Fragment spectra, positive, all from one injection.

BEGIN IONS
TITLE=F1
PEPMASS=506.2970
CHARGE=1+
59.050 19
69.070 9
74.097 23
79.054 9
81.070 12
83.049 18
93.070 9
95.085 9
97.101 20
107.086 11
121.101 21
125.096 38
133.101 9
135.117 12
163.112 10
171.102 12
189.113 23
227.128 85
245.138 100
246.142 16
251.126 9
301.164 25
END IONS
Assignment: Ion formula C24H44NO10+; adduct and structure open. Confidence 0.97. RT 4.0 min.
Assigned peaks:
m/z 301.164 C15H25O6+
m/z 245.138 C12H21O5+
m/z 227.128 C12H19O4+
m/z 189.113 C9H17O4+
m/z 171.102 C9H15O3+
m/z 163.112 C11H15O+
m/z 135.117 C10H15+
m/z 133.101 C10H13+
m/z 125.096 C8H13O+
m/z 121.101 C9H13+
m/z 107.086 C8H11+
m/z 97.101 C7H13+
m/z 95.085 C7H11+
m/z 93.070 C7H9+
m/z 83.049 C5H7O+
m/z 81.070 C6H9+
m/z 79.054 C6H7+
m/z 69.070 C5H9+
m/z 59.050 C3H7O+

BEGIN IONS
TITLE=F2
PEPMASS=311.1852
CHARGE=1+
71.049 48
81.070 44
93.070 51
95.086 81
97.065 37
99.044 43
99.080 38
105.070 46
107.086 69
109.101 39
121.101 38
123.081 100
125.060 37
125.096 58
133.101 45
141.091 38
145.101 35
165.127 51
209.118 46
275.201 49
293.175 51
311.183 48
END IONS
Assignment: Ion formula C17H27O5+; adduct and structure open. Confidence 0.90. RT 4.0 min.
Assigned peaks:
m/z 311.183 C17H27O5+ precursor
m/z 293.175 C17H25O4+
m/z 209.118 C12H17O3+
m/z 165.127 C11H17O+
m/z 145.101 C11H13+
m/z 141.091 C8H13O2+
m/z 133.101 C10H13+
m/z 125.096 C8H13O+
m/z 125.060 C7H9O2+
m/z 123.081 C8H11O+
m/z 121.101 C9H13+
m/z 109.101 C8H13+
m/z 107.086 C8H11+
m/z 105.070 C8H9+
m/z 99.080 C6H11O+
m/z 99.044 C5H7O2+
m/z 97.065 C6H9O+
m/z 95.086 C7H11+
m/z 93.070 C7H9+
m/z 81.070 C6H9+
m/z 71.049 C4H7O+

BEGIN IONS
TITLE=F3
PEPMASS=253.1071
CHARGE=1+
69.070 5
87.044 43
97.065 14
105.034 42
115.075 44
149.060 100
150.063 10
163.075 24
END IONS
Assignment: C13H17O5+; most likely C13H16O5 as [M+H]+. No structure assigned. Class: Benzene and substituted derivatives. Confidence 0.96. RT 4.0 min.
Assigned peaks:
m/z 163.075 C10H11O2+
m/z 149.060 C9H9O2+
m/z 115.075 C6H11O2+
m/z 105.034 C7H5O+
m/z 97.065 C6H9O+
m/z 87.044 C4H7O2+
m/z 69.070 C5H9+

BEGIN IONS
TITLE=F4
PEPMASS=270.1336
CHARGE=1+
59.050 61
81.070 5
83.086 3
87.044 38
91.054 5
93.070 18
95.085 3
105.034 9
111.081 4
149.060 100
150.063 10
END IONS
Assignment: C13H20NO5+; most likely C13H16O5 as [M+NH4]+. No structure assigned. Class: Benzene and substituted derivatives. Confidence 0.94. RT 4.0 min.
Assigned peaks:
m/z 149.060 C9H9O2+
m/z 105.034 C7H5O+
m/z 93.070 C7H9+
m/z 91.054 C7H7+
m/z 87.044 C4H7O2+
m/z 81.070 C6H9+
m/z 59.050 C3H7O+

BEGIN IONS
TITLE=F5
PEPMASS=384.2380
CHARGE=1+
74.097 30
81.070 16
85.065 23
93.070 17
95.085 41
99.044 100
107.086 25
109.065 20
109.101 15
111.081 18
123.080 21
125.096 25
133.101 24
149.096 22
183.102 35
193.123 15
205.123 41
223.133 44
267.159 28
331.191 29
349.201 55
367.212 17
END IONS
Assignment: Ion formula C20H34NO6+; adduct and structure open. Confidence 0.97. RT 4.0 min.
Assigned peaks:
m/z 367.212 C20H31O6+
m/z 349.201 C20H29O5+
m/z 331.191 C20H27O4+
m/z 267.159 C15H23O4+
m/z 223.133 C13H19O3+
m/z 205.123 C13H17O2+
m/z 193.123 C12H17O2+
m/z 183.102 C10H15O3+
m/z 149.096 C10H13O+
m/z 133.101 C10H13+
m/z 125.096 C8H13O+
m/z 123.080 C8H11O+
m/z 111.081 C7H11O+
m/z 109.101 C8H13+
m/z 109.065 C7H9O+
m/z 107.086 C8H11+
m/z 99.044 C5H7O2+
m/z 95.085 C7H11+
m/z 93.070 C7H9+
m/z 85.065 C5H9O+
m/z 81.070 C6H9+

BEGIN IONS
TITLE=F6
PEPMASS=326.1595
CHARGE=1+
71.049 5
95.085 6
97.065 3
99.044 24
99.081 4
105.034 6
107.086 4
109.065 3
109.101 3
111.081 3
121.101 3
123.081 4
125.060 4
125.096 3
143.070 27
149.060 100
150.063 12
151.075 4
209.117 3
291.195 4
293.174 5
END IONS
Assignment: C16H24NO6+; most likely C16H20O6 as [M+NH4]+. No structure assigned. Class: Benzene and substituted derivatives. Confidence 0.94. RT 4.1 min.
Possible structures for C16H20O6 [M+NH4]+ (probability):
CC(=O)CCC(=O)OCCOCCOC(=O)c1ccccc1 (in silico), p=20%
other, p=80%
Assigned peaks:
m/z 149.060 C9H9O2+
m/z 143.070 C7H11O3+
m/z 123.081 C8H11O+
m/z 107.086 C8H11+
m/z 105.034 C7H5O+
m/z 99.044 C5H7O2+
m/z 95.085 C7H11+
m/z 71.049 C4H7O+

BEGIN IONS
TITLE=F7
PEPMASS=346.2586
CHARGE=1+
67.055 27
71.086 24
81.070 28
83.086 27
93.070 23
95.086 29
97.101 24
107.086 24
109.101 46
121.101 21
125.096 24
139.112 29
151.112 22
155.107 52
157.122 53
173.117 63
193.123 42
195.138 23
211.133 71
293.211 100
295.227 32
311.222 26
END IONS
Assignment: C18H36NO5+; most likely C18H32O5 as [M+NH4]+. No structure assigned. Confidence 0.99. RT 4.1 min.
Assigned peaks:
m/z 311.222 C18H31O4+
m/z 293.211 C18H29O3+
m/z 173.117 C9H17O3+
m/z 157.122 C9H17O2+
m/z 155.107 C9H15O2+
m/z 151.112 C10H15O+
m/z 139.112 C9H15O+
m/z 125.096 C8H13O+
m/z 121.101 C9H13+
m/z 109.101 C8H13+
m/z 107.086 C8H11+
m/z 97.101 C7H13+
m/z 95.086 C7H11+
m/z 93.070 C7H9+
m/z 83.086 C6H11+
m/z 81.070 C6H9+
m/z 71.086 C5H11+
m/z 67.055 C5H7+

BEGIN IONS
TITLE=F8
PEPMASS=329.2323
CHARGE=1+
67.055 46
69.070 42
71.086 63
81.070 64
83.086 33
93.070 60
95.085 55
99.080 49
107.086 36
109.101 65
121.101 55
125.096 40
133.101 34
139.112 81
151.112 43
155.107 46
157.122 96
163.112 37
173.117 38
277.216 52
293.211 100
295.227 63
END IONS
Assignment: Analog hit: FA 18:3;O | [M+H]+ | delta +34.0055 | +H2O2. Likely C18H32O5, observed as [M+H]+. The link is tentative. RT 4.1 min.
Assigned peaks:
m/z 163.112 C11H15O+
m/z 157.122 C9H17O2+
m/z 155.107 C9H15O2+
m/z 151.112 C10H15O+
m/z 133.101 C10H13+
m/z 125.096 C8H13O+
m/z 121.101 C9H13+
m/z 109.101 C8H13+
m/z 107.086 C8H11+
m/z 99.080 C6H11O+
m/z 95.085 C7H11+
m/z 93.070 C7H9+
m/z 83.086 C6H11+
m/z 81.070 C6H9+
m/z 71.086 C5H11+
m/z 69.070 C5H9+
m/z 67.055 C5H7+

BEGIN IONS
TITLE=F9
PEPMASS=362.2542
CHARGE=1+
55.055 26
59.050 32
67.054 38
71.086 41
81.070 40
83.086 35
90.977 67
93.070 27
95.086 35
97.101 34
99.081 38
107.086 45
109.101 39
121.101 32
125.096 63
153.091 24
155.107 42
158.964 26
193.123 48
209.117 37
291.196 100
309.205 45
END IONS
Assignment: C18H36NO6+; most likely C18H32O6 as [M+NH4]+. No structure assigned. Confidence 0.94. RT 4.1 min.
Assigned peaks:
m/z 309.205 C18H29O4+
m/z 291.196 C18H27O3+
m/z 193.123 C12H17O2+
m/z 155.107 C9H15O2+
m/z 153.091 C9H13O2+
m/z 125.096 C8H13O+
m/z 121.101 C9H13+
m/z 109.101 C8H13+
m/z 107.086 C8H11+
m/z 99.081 C6H11O+
m/z 97.101 C7H13+
m/z 95.086 C7H11+
m/z 93.070 C7H9+
m/z 83.086 C6H11+
m/z 81.070 C6H9+
m/z 71.086 C5H11+
m/z 67.054 C5H7+
m/z 59.050 C3H7O+
m/z 55.055 C4H7+

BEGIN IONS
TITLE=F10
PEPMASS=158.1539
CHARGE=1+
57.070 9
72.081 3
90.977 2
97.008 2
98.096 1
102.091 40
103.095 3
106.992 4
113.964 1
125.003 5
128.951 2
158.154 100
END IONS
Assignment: Ion formula C9H20NO+; adduct and structure open. Confidence 1.00. RT 4.1 min.
Assigned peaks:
m/z 158.154 C9H20NO+ precursor
m/z 102.091 C5H12NO+
m/z 72.081 C4H10N+
m/z 57.070 C4H9+

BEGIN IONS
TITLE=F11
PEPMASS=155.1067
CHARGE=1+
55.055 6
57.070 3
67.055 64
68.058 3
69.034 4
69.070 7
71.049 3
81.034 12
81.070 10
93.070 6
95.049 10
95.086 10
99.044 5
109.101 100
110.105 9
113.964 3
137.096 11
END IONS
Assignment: Ion formula C9H15O2+; adduct and structure open. Confidence 1.00. RT 4.1 min.
Assigned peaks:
m/z 137.096 C9H13O+
m/z 109.101 C8H13+
m/z 99.044 C5H7O2+
m/z 95.086 C7H11+
m/z 95.049 C6H7O+
m/z 93.070 C7H9+
m/z 81.070 C6H9+
m/z 81.034 C5H5O+
m/z 69.070 C5H9+
m/z 69.034 C4H5O+
m/z 67.055 C5H7+
m/z 55.055 C4H7+

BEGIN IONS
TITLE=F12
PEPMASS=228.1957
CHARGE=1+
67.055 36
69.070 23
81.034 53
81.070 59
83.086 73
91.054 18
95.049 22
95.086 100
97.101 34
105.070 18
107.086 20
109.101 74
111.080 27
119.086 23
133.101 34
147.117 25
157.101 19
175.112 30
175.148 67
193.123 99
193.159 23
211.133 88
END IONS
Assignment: C13H26NO2+; most likely C13H22O2 as [M+NH4]+. No structure assigned. Confidence 0.92. RT 4.1 min.
Assigned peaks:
m/z 193.159 C13H21O+
m/z 175.148 C13H19+
m/z 147.117 C11H15+
m/z 133.101 C10H13+
m/z 119.086 C9H11+
m/z 111.080 C7H11O+
m/z 109.101 C8H13+
m/z 107.086 C8H11+
m/z 105.070 C8H9+
m/z 97.101 C7H13+
m/z 95.086 C7H11+
m/z 95.049 C6H7O+
m/z 91.054 C7H7+
m/z 83.086 C6H11+
m/z 81.070 C6H9+
m/z 81.034 C5H5O+
m/z 69.070 C5H9+
m/z 67.055 C5H7+

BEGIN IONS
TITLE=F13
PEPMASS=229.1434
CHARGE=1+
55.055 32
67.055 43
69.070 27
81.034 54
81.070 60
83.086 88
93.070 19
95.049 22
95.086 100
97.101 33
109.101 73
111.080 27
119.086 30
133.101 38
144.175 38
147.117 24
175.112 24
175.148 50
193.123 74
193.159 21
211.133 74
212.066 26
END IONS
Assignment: Ion formula C12H21O4+; adduct and structure open. Confidence 1.00. RT 4.1 min.
Assigned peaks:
m/z 211.133 C12H19O3+
m/z 193.123 C12H17O2+
m/z 175.112 C12H15O+
m/z 147.117 C11H15+
m/z 133.101 C10H13+
m/z 119.086 C9H11+
m/z 111.080 C7H11O+
m/z 109.101 C8H13+
m/z 97.101 C7H13+
m/z 95.086 C7H11+
m/z 95.049 C6H7O+
m/z 93.070 C7H9+
m/z 83.086 C6H11+
m/z 81.070 C6H9+
m/z 81.034 C5H5O+
m/z 69.070 C5H9+
m/z 67.055 C5H7+
m/z 55.055 C4H7+

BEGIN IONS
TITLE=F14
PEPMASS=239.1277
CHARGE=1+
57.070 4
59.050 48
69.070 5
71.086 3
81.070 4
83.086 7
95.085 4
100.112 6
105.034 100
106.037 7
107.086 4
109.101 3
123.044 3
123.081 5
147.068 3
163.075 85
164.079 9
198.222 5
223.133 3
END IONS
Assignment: C13H19O4+; most likely C13H18O4 as [M+H]+. No structure assigned. Confidence 0.94. RT 4.1 min.
Possible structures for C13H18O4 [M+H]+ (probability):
2-[2-(2-methoxyethoxy)ethoxy]-1-phenylethanone, COCCOCCOCC(=O)c1ccccc1, p=14%
1-(2-hydroxypropoxy)propan-2-yl benzoate, CC(O)COCC(C)OC(=O)c1ccccc1, p=9%
other, p=77%
Assigned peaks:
m/z 163.075 C10H11O2+
m/z 123.081 C8H11O+
m/z 107.086 C8H11+
m/z 105.034 C7H5O+
m/z 95.085 C7H11+
m/z 83.086 C6H11+
m/z 69.070 C5H9+
m/z 59.050 C3H7O+

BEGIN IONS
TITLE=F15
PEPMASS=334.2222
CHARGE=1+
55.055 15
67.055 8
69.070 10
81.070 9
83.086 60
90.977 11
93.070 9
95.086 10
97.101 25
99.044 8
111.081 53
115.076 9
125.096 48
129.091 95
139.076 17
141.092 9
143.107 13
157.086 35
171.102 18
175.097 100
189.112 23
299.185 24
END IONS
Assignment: C16H32NO6+; most likely C16H28O6 as [M+NH4]+. No structure assigned. Confidence 0.97. RT 4.2 min.
Assigned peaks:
m/z 299.185 C16H27O5+
m/z 189.112 C9H17O4+
m/z 175.097 C8H15O4+
m/z 171.102 C9H15O3+
m/z 157.086 C8H13O3+
m/z 143.107 C8H15O2+
m/z 141.092 C8H13O2+
m/z 139.076 C8H11O2+
m/z 129.091 C7H13O2+
m/z 125.096 C8H13O+
m/z 115.076 C6H11O2+
m/z 111.081 C7H11O+
m/z 99.044 C5H7O2+
m/z 97.101 C7H13+
m/z 95.086 C7H11+
m/z 93.070 C7H9+
m/z 83.086 C6H11+
m/z 81.070 C6H9+
m/z 69.070 C5H9+
m/z 67.055 C5H7+
m/z 55.055 C4H7+

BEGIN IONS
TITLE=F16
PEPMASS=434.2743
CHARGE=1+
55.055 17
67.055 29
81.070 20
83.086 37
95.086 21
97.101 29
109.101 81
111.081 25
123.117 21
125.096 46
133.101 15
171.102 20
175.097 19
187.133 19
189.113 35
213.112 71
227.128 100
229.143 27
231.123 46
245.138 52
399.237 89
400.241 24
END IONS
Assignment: C21H40NO8+; most likely C21H36O8 as [M+NH4]+. No structure assigned. Confidence 0.98. RT 4.2 min.
Assigned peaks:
m/z 399.237 C21H35O7+
m/z 245.138 C12H21O5+
m/z 231.123 C11H19O5+
m/z 229.143 C12H21O4+
m/z 227.128 C12H19O4+
m/z 213.112 C11H17O4+
m/z 189.113 C9H17O4+
m/z 187.133 C10H19O3+
m/z 175.097 C8H15O4+
m/z 171.102 C9H15O3+
m/z 133.101 C10H13+
m/z 125.096 C8H13O+
m/z 123.117 C9H15+
m/z 111.081 C7H11O+
m/z 109.101 C8H13+
m/z 97.101 C7H13+
m/z 95.086 C7H11+
m/z 83.086 C6H11+
m/z 81.070 C6H9+
m/z 67.055 C5H7+
m/z 55.055 C4H7+

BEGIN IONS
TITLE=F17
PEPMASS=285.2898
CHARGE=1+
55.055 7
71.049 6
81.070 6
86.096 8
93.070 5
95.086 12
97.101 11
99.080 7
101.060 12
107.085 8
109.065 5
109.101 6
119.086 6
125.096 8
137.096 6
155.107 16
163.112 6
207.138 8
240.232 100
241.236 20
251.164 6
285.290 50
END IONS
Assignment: C17H37N2O+; most likely C17H36N2O as [M+H]+. No structure assigned. Confidence 0.96. RT 4.2 min.
Assigned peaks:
m/z 285.290 C17H37N2O+ precursor
m/z 240.232 C15H30NO+
m/z 137.096 C9H13O+
m/z 125.096 C8H13O+
m/z 119.086 C9H11+
m/z 109.101 C8H13+
m/z 109.065 C7H9O+
m/z 107.085 C8H11+
m/z 99.080 C6H11O+
m/z 97.101 C7H13+
m/z 95.086 C7H11+
m/z 93.070 C7H9+
m/z 86.096 C5H12N+
m/z 81.070 C6H9+
m/z 71.049 C4H7O+
m/z 55.055 C4H7+

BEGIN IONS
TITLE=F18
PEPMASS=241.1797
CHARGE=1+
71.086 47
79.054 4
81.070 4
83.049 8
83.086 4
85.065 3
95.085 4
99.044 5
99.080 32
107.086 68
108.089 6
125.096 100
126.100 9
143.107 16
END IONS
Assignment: Ion formula C14H25O3+; adduct and structure open. Confidence 0.93. RT 4.2 min.
Assigned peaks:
m/z 143.107 C8H15O2+
m/z 125.096 C8H13O+
m/z 107.086 C8H11+
m/z 99.080 C6H11O+
m/z 99.044 C5H7O2+
m/z 95.085 C7H11+
m/z 83.049 C5H7O+
m/z 81.070 C6H9+
m/z 71.086 C5H11+

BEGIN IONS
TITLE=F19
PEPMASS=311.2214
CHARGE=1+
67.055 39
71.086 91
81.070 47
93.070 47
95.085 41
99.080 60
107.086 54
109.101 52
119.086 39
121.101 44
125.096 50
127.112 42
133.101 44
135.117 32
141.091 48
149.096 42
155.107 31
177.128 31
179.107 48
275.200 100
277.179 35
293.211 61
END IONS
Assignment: Ion formula C18H31O4+; adduct and structure open. Confidence 1.00. RT 4.2 min.
Assigned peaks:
m/z 293.211 C18H29O3+
m/z 277.179 C17H25O3+
m/z 275.200 C18H27O2+
m/z 179.107 C11H15O2+
m/z 177.128 C12H17O+
m/z 155.107 C9H15O2+
m/z 149.096 C10H13O+
m/z 141.091 C8H13O2+
m/z 135.117 C10H15+
m/z 133.101 C10H13+
m/z 127.112 C8H15O+
m/z 125.096 C8H13O+
m/z 121.101 C9H13+
m/z 119.086 C9H11+
m/z 109.101 C8H13+
m/z 107.086 C8H11+
m/z 99.080 C6H11O+
m/z 95.085 C7H11+
m/z 93.070 C7H9+
m/z 81.070 C6H9+
m/z 71.086 C5H11+
m/z 67.055 C5H7+

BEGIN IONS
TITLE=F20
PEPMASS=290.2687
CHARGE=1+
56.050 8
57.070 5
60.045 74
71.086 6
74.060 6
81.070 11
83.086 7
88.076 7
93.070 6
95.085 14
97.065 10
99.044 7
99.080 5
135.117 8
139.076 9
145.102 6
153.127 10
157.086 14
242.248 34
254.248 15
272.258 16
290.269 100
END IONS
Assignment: Ion formula C16H36NO3+; adduct and structure open. Confidence 0.99. RT 4.2 min.
Assigned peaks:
m/z 290.269 C16H36NO3+ precursor
m/z 272.258 C16H34NO2+
m/z 254.248 C16H32NO+
m/z 242.248 C15H32NO+
m/z 153.127 C10H17O+
m/z 135.117 C10H15+
m/z 99.080 C6H11O+
m/z 99.044 C5H7O2+
m/z 97.065 C6H9O+
m/z 95.085 C7H11+
m/z 93.070 C7H9+
m/z 88.076 C4H10NO+
m/z 83.086 C6H11+
m/z 81.070 C6H9+
m/z 74.060 C3H8NO+
m/z 71.086 C5H11+
m/z 60.045 C2H6NO+
m/z 57.070 C4H9+
m/z 56.050 C3H6N+

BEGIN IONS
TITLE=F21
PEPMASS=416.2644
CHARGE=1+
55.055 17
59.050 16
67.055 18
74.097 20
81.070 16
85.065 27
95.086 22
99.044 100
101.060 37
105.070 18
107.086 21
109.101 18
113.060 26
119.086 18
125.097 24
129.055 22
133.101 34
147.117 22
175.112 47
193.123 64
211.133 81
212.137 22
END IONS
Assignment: C21H38NO7+; most likely C21H34O7 as [M+NH4]+. No structure assigned. Confidence 0.96. RT 4.3 min.
Assigned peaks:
m/z 211.133 C12H19O3+
m/z 193.123 C12H17O2+
m/z 175.112 C12H15O+
m/z 147.117 C11H15+
m/z 133.101 C10H13+
m/z 129.055 C6H9O3+
m/z 125.097 C8H13O+
m/z 119.086 C9H11+
m/z 113.060 C6H9O2+
m/z 109.101 C8H13+
m/z 107.086 C8H11+
m/z 105.070 C8H9+
m/z 101.060 C5H9O2+
m/z 99.044 C5H7O2+
m/z 95.086 C7H11+
m/z 85.065 C5H9O+
m/z 81.070 C6H9+
m/z 67.055 C5H7+
m/z 59.050 C3H7O+
m/z 55.055 C4H7+

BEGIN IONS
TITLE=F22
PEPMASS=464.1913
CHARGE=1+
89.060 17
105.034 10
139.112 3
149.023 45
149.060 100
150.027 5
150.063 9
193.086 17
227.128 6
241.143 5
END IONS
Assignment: C23H30NO9+; most likely C23H26O9 as [M+NH4]+. No structure assigned. Class: Benzene and substituted derivatives. Confidence 0.97. RT 4.3 min.
Possible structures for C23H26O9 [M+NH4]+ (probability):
O=C(OCCOCCOC(=O)c1ccccc1C(=O)OCCOCCO)c1ccccc1 (in silico), p=23%
other, p=77%
Assigned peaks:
m/z 241.143 C13H21O4+
m/z 227.128 C12H19O4+
m/z 193.086 C11H13O3+
m/z 149.060 C9H9O2+
m/z 149.023 C8H5O3+
m/z 105.034 C7H5O+
m/z 89.060 C4H9O2+

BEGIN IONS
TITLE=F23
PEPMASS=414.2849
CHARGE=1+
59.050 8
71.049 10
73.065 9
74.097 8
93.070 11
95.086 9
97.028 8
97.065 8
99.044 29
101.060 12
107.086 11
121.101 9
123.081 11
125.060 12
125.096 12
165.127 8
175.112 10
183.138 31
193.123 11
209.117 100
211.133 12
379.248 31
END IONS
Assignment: Ion formula C22H40NO6+; adduct and structure open. Confidence 0.98. RT 4.3 min.
Assigned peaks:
m/z 379.248 C22H35O5+
m/z 211.133 C12H19O3+
m/z 209.117 C12H17O3+
m/z 193.123 C12H17O2+
m/z 183.138 C11H19O2+
m/z 175.112 C12H15O+
m/z 165.127 C11H17O+
m/z 125.096 C8H13O+
m/z 125.060 C7H9O2+
m/z 123.081 C8H11O+
m/z 121.101 C9H13+
m/z 107.086 C8H11+
m/z 101.060 C5H9O2+
m/z 99.044 C5H7O2+
m/z 97.065 C6H9O+
m/z 97.028 C5H5O2+
m/z 95.086 C7H11+
m/z 93.070 C7H9+
m/z 73.065 C4H9O+
m/z 71.049 C4H7O+
m/z 59.050 C3H7O+

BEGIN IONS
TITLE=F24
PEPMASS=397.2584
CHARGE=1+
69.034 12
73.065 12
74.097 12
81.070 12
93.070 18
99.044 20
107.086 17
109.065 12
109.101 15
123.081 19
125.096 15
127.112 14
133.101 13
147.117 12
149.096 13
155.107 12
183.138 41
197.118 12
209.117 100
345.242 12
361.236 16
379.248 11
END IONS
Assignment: Ion formula C22H37O6+; adduct and structure open. Confidence 0.97. RT 4.3 min.
Assigned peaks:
m/z 379.248 C22H35O5+
m/z 209.117 C12H17O3+
m/z 197.118 C11H17O3+
m/z 183.138 C11H19O2+
m/z 155.107 C9H15O2+
m/z 149.096 C10H13O+
m/z 147.117 C11H15+
m/z 133.101 C10H13+
m/z 127.112 C8H15O+
m/z 125.096 C8H13O+
m/z 123.081 C8H11O+
m/z 109.101 C8H13+
m/z 109.065 C7H9O+
m/z 107.086 C8H11+
m/z 99.044 C5H7O2+
m/z 93.070 C7H9+
m/z 81.070 C6H9+
m/z 73.065 C4H9O+
m/z 69.034 C4H5O+

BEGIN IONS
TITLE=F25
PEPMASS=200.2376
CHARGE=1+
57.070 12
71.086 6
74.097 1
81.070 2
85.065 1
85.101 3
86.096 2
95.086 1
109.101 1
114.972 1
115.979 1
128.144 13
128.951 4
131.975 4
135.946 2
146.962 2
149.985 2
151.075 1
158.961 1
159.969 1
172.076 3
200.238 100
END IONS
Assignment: Ion formula C13H30N+; adduct and structure open. Confidence 1.00. RT 4.3 min.
Assigned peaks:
m/z 200.238 C13H30N+ precursor
m/z 128.144 C8H18N+
m/z 86.096 C5H12N+
m/z 85.101 C6H13+
m/z 74.097 C4H12N+
m/z 71.086 C5H11+
m/z 57.070 C4H9+

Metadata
Species: Homo sapiens
Acquired on: Q Exactive
Preparation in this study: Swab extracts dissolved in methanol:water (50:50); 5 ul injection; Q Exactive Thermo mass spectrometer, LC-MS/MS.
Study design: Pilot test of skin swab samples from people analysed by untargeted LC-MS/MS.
Extract: methanol:water (50:50)
Material: skin swab
Method: Q Exactive, LC-MS/MS
Dataset: CMI Loreal pilot swab samples test
